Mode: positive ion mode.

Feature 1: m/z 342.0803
m=134.0401 i=2
m=141.0585 i=2
m=142.0621 i=2
m=167.0623 i=2
m=168.0687 i=13
m=176.0255 i=4
m=203.0353 i=25
m=204.0397 i=2
m=205.0342 i=2
m=249.0799 i=3
m=256.0317 i=2
m=261.0838 i=5
m=262.0859 i=3
m=277.0554 i=3
m=283.0451 i=3
m=289.1035 i=3
m=296.0506 i=6 <C17H10ClFN2+•>
m=297.0608 i=5
m=298.0590 i=3
m=299.0619 i=2
m=304.0667 i=4
m=324.0708 i=55 <C18H12ClFN3+>
m=325.0758 i=8
m=326.0738 i=10
m=342.0803 i=100 <precursor>
Annotation: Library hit: alpha-Hydroxymidazolam; C18H13ClFN3O; [M+H]+; OCc1ncc2n1-c1ccc(Cl)cc1C(c1ccccc1F)=NC2. Eluted at 3.7 min.

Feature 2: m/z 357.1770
m=84.0418 i=3
m=84.0813 i=4 <C5H10N+>
m=101.0709 i=4 <C4H9N2O+>
m=102.0570 i=7
m=113.0330 i=4
m=128.1064 i=3
m=129.1015 i=4 <C6H13N2O+>
m=130.0512 i=13
m=139.0905 i=4
m=141.1020 i=29 <C7H13N2O+>
m=144.1004 i=7
m=147.0758 i=45 <C5H11N2O3+>
m=147.1157 i=4
m=148.0787 i=3
m=169.0974 i=36 <C8H13N2O2+>
m=211.0794 i=5
m=211.1078 i=100 <C10H15N2O3+>
m=212.1102 i=13
m=224.0750 i=4
m=226.1149 i=4
m=228.1332 i=12
m=239.1228 i=5
m=311.1755 i=4
m=339.1661 i=6 <C15H23N4O5+>
m=340.1479 i=11
m=357.1781 i=50 <precursor>
Annotation: Likely formula C15H24N4O6 ([M+H]+, ion C15H25N4O6+). Confidence 0.97. Eluted at 2.2 min.
Possible structures for C15H24N4O6 [M+H]+ (probability): CC(C)CC1NC(=O)C(CC(=O)NC(CCC(N)=O)C(=O)O)NC1=O (in silico): 0.12 | not listed: 0.88

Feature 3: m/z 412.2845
m=76.0401 i=7 <C2H6NO2+>
m=91.0542 i=2 <C7H7+>
m=119.0863 i=2 <C9H11+>
m=133.1011 i=3 <C10H13+>
m=135.1174 i=3 <C10H15+>
m=145.1010 i=6 <C11H13+>
m=147.1172 i=5 <C11H15+>
m=149.0965 i=2 <C10H13O+>
m=157.1012 i=6 <C12H13+>
m=158.0828 i=7
m=159.0849 i=2
m=159.1173 i=9 <C12H15+>
m=173.1325 i=3 <C13H17+>
m=175.1490 i=2 <C13H19+>
m=185.1328 i=5 <C14H17+>
m=187.1483 i=2 <C14H19+>
m=194.1068 i=2
m=199.1482 i=6 <C15H19+>
m=201.1619 i=4
m=209.1332 i=11 <C16H17+>
m=211.1517 i=3
m=213.1641 i=10 <C16H21+>
m=215.1797 i=2 <C16H23+>
m=225.1698 i=3
m=227.1421 i=7
m=227.1797 i=4 <C17H23+>
m=241.1573 i=3
m=241.1927 i=4
m=265.1940 i=3
m=293.2271 i=2 <C22H29+>
m=295.2428 i=2 <C22H31+>
m=319.2438 i=20
m=320.2444 i=3
m=337.2522 i=40 <C24H33O+>
m=338.2570 i=9
m=412.2837 i=100 <precursor>
Annotation: Ion formula C26H38NO3+; adduct and structure open. May be an in-source fragment. Confidence 0.99. Eluted at 4.4 min.

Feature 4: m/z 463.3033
m=85.1030 i=1
m=89.0585 i=2
m=107.0858 i=1
m=121.0665 i=1
m=133.0856 i=1
m=144.0787 i=1
m=153.0820 i=1
m=164.0717 i=1
m=165.0914 i=21 <C10H13O2+>
m=166.0942 i=5
m=169.1933 i=1
m=177.1079 i=1
m=179.1116 i=1
m=188.1031 i=1
m=210.1168 i=1
m=221.1464 i=1
m=233.1496 i=1
m=243.1500 i=1
m=254.1453 i=1
m=294.1240 i=1
m=294.6794 i=1
m=298.1674 i=1
m=337.1588 i=1
m=373.2182 i=1
m=377.2107 i=1
m=405.2649 i=2
m=406.2059 i=1
m=415.3295 i=1
m=442.7746 i=1
m=443.3518 i=1
m=444.3445 i=1
m=457.3077 i=2
m=457.8073 i=1
m=461.2892 i=1
m=461.3571 i=1
m=463.3039 i=100 <precursor>
Annotation: Likely formula C25H44O6 ([M+Na]+, ion C25H44NaO6+). Another ion of the same compound would help confirm this. Confidence 0.92. Eluted at 6.5 min.

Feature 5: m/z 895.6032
m=152.0595 i=6
m=199.1485 i=4 <C15H19+>
m=211.1436 i=7 <C11H19N2O2+>
m=213.1617 i=7
m=238.1698 i=7
m=241.1575 i=6
m=252.1875 i=7
m=255.1806 i=5
m=264.1936 i=8
m=267.1775 i=5
m=269.1899 i=5 <C19H25O+>
m=281.2268 i=5 <C21H29+>
m=319.2428 i=5 <C24H31+>
m=337.2487 i=32 <C19H33N2O3+>
m=355.2696 i=35
m=356.2736 i=7
m=369.2074 i=5 <C23H29O4+>
m=394.2800 i=4 <C19H40NO7+>
m=398.3297 i=6
m=412.2869 i=21 <C29H36N2+•>
m=413.2910 i=12 <C23H41O6+>
m=414.3286 i=5
m=416.2392 i=5 <C31H30N+>
m=430.2941 i=100
m=431.2981 i=21
m=432.3040 i=6
m=432.6649 i=5
m=448.2463 i=6
m=448.3042 i=77
m=449.3119 i=34 <C23H45O8+>
m=450.3093 i=5
m=470.2841 i=8
m=589.3102 i=5
m=599.9680 i=4
m=893.4587 i=4
m=895.5923 i=39
Annotation: Ion formula C52H83N2O10+; adduct and structure open. Confidence 0.93. Eluted at 4.6 min.

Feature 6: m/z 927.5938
m=209.1324 i=5 <C16H17+>
m=227.1433 i=7 <C16H19O+>
m=253.1584 i=5 <C18H21O+>
m=317.2265 i=10 <C24H29+>
m=335.2376 i=39 <C24H31O+>
m=336.2408 i=11
m=353.2472 i=12 <C24H33O2+>
m=371.2598 i=3
m=410.2692 i=24 <C26H36NO3+>
m=411.2713 i=7
m=428.2798 i=39 <C26H38NO4+>
m=429.2836 i=9
m=446.2905 i=68 <C26H40NO5+>
m=447.2934 i=19
m=448.2963 i=4
m=464.3013 i=100 <C26H42NO6+>
m=465.3040 i=28
m=466.3084 i=5
m=927.5944 i=57 <precursor>
Annotation: Ion formula C52H83N2O12+; adduct and structure open. Confidence 0.97. Eluted at 4.1 min.

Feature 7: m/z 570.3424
m=136.0736 i=24
m=137.0781 i=7
m=165.0524 i=6
m=168.1090 i=5
m=179.0857 i=6 <C14H11+>
m=182.0794 i=56
m=185.1330 i=8 <C14H17+>
m=202.0100 i=5
m=209.1375 i=5
m=225.1644 i=8 <C17H21+>
m=227.1447 i=12
m=233.1349 i=6
m=235.1497 i=8
m=261.1643 i=10 <C20H21+>
m=264.1219 i=9
m=281.1911 i=6 <C20H25O+>
m=291.2024 i=5
m=293.2266 i=10 <C22H29+>
m=308.2477 i=5
m=317.2279 i=7 <C24H29+>
m=322.8647 i=6
m=335.2366 i=66 <C24H31O+>
m=336.2404 i=10
m=337.2483 i=6
m=353.2525 i=14
m=354.2543 i=6
m=356.1917 i=5
m=371.2543 i=8
m=488.3151 i=11 <C32H42NO3+>
m=516.3087 i=19 <C30H44O7+•>
m=517.3154 i=6 <C30H45O7+>
m=534.3201 i=28
m=535.3348 i=9
m=552.3311 i=100 <C33H46NO6+>
m=553.3333 i=29
m=570.3398 i=48 <precursor>
Annotation: Likely formula C33H47NO7 ([M+H]+, ion C33H48NO7+). Confidence 0.94. Eluted at 4.4 min.
Possible structures for C33H47NO7 [M+H]+ (probability): CC(CCC(=O)NC(Cc1ccc(O)cc1)C(=O)O)C1CCC2C3C(=O)CC4CC(O)CCC4(C)C3CC(O)C12C (in silico): 0.05 | CC(CCC(=O)NC(Cc1ccc(O)cc1)C(=O)O)C1CCC2C3C(=O)C(O)C4CC(O)CCC4(C)C3CCC12C (in silico): 0.05 | not listed: 0.90

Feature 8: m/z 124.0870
m=107.0612 i=16 <C6H7N2+>
m=108.0774 i=8
m=116.9725 i=7
m=124.0867 i=100 <precursor>
Annotation: Likely formula C6H9N3 ([M+H]+, ion C6H10N3+). Confidence 0.92. Eluted at 5.8 min.
Possible structures for C6H9N3 [M+H]+ (probability): benzene-1,3,5-triamine, Nc1cc(N)cc(N)c1: 0.33 | benzene-1,2,4-triamine, Nc1ccc(N)c(N)c1: 0.16 | benzene-1,2,3-triamine, Nc1cccc(N)c1N: 0.03 | not listed: 0.48

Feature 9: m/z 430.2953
m=147.1188 i=3
m=157.1025 i=3
m=158.0804 i=8
m=159.1170 i=6 <C12H15+>
m=171.1182 i=5
m=183.1171 i=5 <C14H15+>
m=185.1332 i=7 <C14H17+>
m=187.1092 i=3
m=187.1463 i=4
m=197.1304 i=4
m=199.1480 i=9 <C15H19+>
m=201.1616 i=4
m=209.1339 i=10
m=211.1506 i=5
m=213.1627 i=7
m=225.1645 i=4 <C17H21+>
m=227.1437 i=11 <C16H19O+>
m=227.1794 i=5 <C17H23+>
m=241.1927 i=4
m=295.2434 i=4 <C22H31+>
m=319.2431 i=17 <C24H31+>
m=320.2470 i=4
m=337.2521 i=41 <C24H33O+>
m=338.2602 i=7
m=412.2841 i=100 <C26H38NO3+>
m=413.2872 i=29
m=414.2869 i=3
m=430.2954 i=53 <precursor>
Annotation: Ion formula C26H40NO4+; adduct and structure open. Confidence 1.00. Eluted at 4.4 min.

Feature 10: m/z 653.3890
m=117.0917 i=4 <C6H13O2+>
m=165.0912 i=100 <C10H13O2+>
m=166.0948 i=11
m=289.2506 i=4
m=307.2634 i=6 <C20H35O2+>
m=324.2504 i=5
m=357.1494 i=3
m=441.3365 i=28 <C29H45O3+>
m=442.3431 i=7
m=459.3476 i=32 <C29H47O4+>
m=460.3505 i=14
m=476.3345 i=8
Annotation: Ion formula C35H57O11+; adduct and structure open. Confidence 0.97. Eluted at 5.4 min.

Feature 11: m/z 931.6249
m=158.0816 i=3
m=199.1483 i=4
m=209.1322 i=6 <C16H17+>
m=213.1645 i=5 <C16H21+>
m=227.1435 i=8 <C16H19O+>
m=227.1796 i=3
m=319.2422 i=12 <C24H31+>
m=337.2527 i=34 <C24H33O+>
m=338.2563 i=9
m=412.2851 i=100 <C26H38NO3+>
m=413.2884 i=29
m=414.2911 i=5
m=430.2954 i=49 <C26H40NO4+>
m=431.2992 i=14
m=448.3061 i=21 <C26H42NO5+>
m=449.3100 i=6
m=466.3161 i=72 <C26H44NO6+>
m=467.3202 i=21
m=468.3219 i=4
m=931.6262 i=33 <precursor>
Annotation: Ion formula C52H87N2O12+; adduct and structure open. Confidence 1.00. Eluted at 4.4 min.

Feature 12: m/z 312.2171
m=79.0540 i=2 <C6H7+>
m=81.0708 i=2 <C6H9+>
m=85.0282 i=35 <C4H5O2+>
m=86.0315 i=6
m=87.0444 i=1
m=123.1152 i=3
m=151.1102 i=4
m=152.1135 i=2
m=156.0860 i=1
m=157.0468 i=2
m=160.0596 i=1
m=162.1362 i=1
m=181.0689 i=1
m=182.1512 i=1
m=183.0650 i=1
m=201.9794 i=1
m=208.1094 i=1
m=214.0525 i=1
m=244.0365 i=2
m=251.1259 i=2
m=253.1430 i=6 <C14H21O4+>
m=253.2142 i=1
m=254.1530 i=3
m=257.0518 i=2
m=266.1544 i=1
m=267.1102 i=1
m=277.1767 i=2
m=280.1382 i=1
m=281.1354 i=1
m=284.1520 i=1
m=289.1630 i=2
m=295.1805 i=1
m=310.2019 i=10
m=310.3213 i=2
m=312.2176 i=100 <precursor>
Annotation: Ion formula C17H30NO4+; adduct and structure open. Confidence 0.92. Eluted at 3.9 min.

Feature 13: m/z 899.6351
m=215.1808 i=4
m=321.2592 i=7 <C24H33+>
m=339.2677 i=16
m=340.2729 i=3
m=414.3012 i=100 <C26H40NO3+>
m=415.3048 i=28
m=416.3058 i=5
m=432.3112 i=24 <C26H42NO4+>
m=433.3162 i=7
m=450.3220 i=72 <C26H44NO5+>
m=451.3256 i=21
m=452.3250 i=3
m=899.6367 i=8 <precursor>
Annotation: Ion formula C52H87N2O10+; adduct and structure open. Confidence 1.00. Eluted at 5.0 min.

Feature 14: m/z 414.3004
m=95.0855 i=2 <C7H11+>
m=105.0704 i=2 <C8H9+>
m=109.1010 i=2 <C8H13+>
m=121.0987 i=2
m=131.0865 i=3 <C10H11+>
m=133.1017 i=3 <C10H13+>
m=135.1176 i=3 <C10H15+>
m=143.0864 i=2 <C11H11+>
m=145.1009 i=2 <C11H13+>
m=147.1159 i=6
m=149.1332 i=2 <C11H17+>
m=158.0843 i=3
m=161.1326 i=3 <C12H17+>
m=163.1483 i=2 <C12H19+>
m=173.1320 i=2 <C13H17+>
m=175.1486 i=2 <C13H19+>
m=177.1313 i=3
m=185.1327 i=2 <C14H17+>
m=187.1467 i=2
m=199.1464 i=4
m=201.1617 i=3
m=211.1482 i=2 <C16H19+>
m=213.1670 i=2
m=215.1782 i=7
m=217.1584 i=2 <C15H21O+>
m=224.1283 i=2 <C12H18NO3+>
m=227.1782 i=2
m=229.1569 i=3
m=241.1951 i=2 <C18H25+>
m=243.2088 i=2
m=278.1693 i=2
m=304.1924 i=2
m=321.2581 i=6 <C24H33+>
m=339.2687 i=16 <C24H35O+>
m=340.2673 i=2
m=414.2997 i=100 <precursor>
Annotation: Ion formula C26H40NO3+; adduct and structure open. May be an in-source fragment. Confidence 1.00. Eluted at 5.0 min.

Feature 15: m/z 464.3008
m=157.1016 i=5 <C12H13+>
m=158.0810 i=3
m=169.1016 i=4
m=171.1172 i=4
m=183.1173 i=7 <C14H15+>
m=185.1331 i=4
m=197.1328 i=5 <C15H17+>
m=199.1483 i=7 <C15H19+>
m=209.1326 i=10 <C16H17+>
m=211.1484 i=4
m=223.1482 i=5 <C17H19+>
m=225.1638 i=4 <C17H21+>
m=227.1435 i=15 <C16H19O+>
m=235.1488 i=7 <C18H19+>
m=253.1590 i=8 <C18H21O+>
m=293.1902 i=3
m=302.1756 i=3
m=317.2268 i=16 <C24H29+>
m=318.2301 i=5
m=328.1911 i=3
m=335.2373 i=63 <C24H31O+>
m=336.2405 i=17
m=353.2477 i=19 <C24H33O2+>
m=354.2507 i=5
m=371.2576 i=5 <C24H35O3+>
m=410.2690 i=40 <C26H36NO3+>
m=411.2727 i=12
m=428.2798 i=62 <C26H38NO4+>
m=429.2835 i=18
m=446.2904 i=100 <C26H40NO5+>
m=447.2939 i=29
m=448.2973 i=4
m=464.3019 i=16 <precursor>
Annotation: Ion formula C26H42NO6+; adduct and structure open. Class: Steroids and steroid derivatives. Confidence 1.00. Eluted at 4.1 min.

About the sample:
Organism: Homo sapiens
Instrument: maXis impact HD
Method: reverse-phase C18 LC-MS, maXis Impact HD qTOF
Extract: 90% ethanol-water
Material: stool (fecal swab)
Dataset: American Gut Phase 1 - Metabolomics
MassIVE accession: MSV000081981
